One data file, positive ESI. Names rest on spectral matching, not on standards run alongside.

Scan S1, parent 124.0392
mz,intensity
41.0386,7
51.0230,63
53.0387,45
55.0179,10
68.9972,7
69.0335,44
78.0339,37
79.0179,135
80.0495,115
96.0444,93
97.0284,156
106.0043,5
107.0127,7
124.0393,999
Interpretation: Ion C6H6NO2+, likely [M+H]+ of C6H5NO2; structure open.
Peak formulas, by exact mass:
124.0393 = C6H6NO2+ (precursor)
97.0284 = C5H5O2+
96.0444 = C5H6NO+
80.0495 = C5H6N+
79.0179 = C5H3O+
78.0339 = C5H4N+
69.0335 = C4H5O+
68.9972 = C3HO2+
55.0179 = C3H3O+
53.0387 = C4H5+
51.0230 = C4H3+
41.0386 = C3H5+
Ranked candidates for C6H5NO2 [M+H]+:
nicotinic acid, O=C(O)c1cccnc1 (0.35)
2-hydroxy-4-iminocyclohexa-2,5-dien-1-one, N=C1C=CC(=O)C(O)=C1 (0.05)
1,6-dihydrocyclopenta[c][1,2]oxazol-3-one, O=c1o[nH]c2c1C=CC2 (0.04)
6H-furo[3,2-b]furan-5-imine, N=C1Cc2occc2O1 (0.04)
something else (0.52)

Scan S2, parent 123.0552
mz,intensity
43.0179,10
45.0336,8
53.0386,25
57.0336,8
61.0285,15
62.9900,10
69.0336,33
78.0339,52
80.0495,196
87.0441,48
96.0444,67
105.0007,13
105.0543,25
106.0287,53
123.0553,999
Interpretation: Level 3: C6H6N2O | [M+H]+ | Nicotinamide or isomer | NC(=O)c1cccnc1. Belongs to Organoheterocyclic compounds / Pyridines and derivatives.
Peak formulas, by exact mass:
123.0553 = C6H7N2O+ (precursor)
106.0287 = C6H4NO+
96.0444 = C5H6NO+
80.0495 = C5H6N+
78.0339 = C5H4N+
53.0386 = C4H5+

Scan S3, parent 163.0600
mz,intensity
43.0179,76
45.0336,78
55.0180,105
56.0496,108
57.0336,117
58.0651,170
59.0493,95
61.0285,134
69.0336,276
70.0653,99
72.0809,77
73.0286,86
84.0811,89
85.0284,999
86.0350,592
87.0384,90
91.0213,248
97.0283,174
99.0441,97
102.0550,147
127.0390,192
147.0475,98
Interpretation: Ion formula C6H11O5+; adduct and structure open.
Peak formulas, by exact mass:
127.0390 = C6H7O3+
99.0441 = C5H7O2+
97.0283 = C5H5O2+
85.0284 = C4H5O2+
73.0286 = C3H5O2+
69.0336 = C4H5O+
61.0285 = C2H5O2+
59.0493 = C3H7O+
57.0336 = C3H5O+
55.0180 = C3H3O+
45.0336 = C2H5O+
43.0179 = C2H3O+
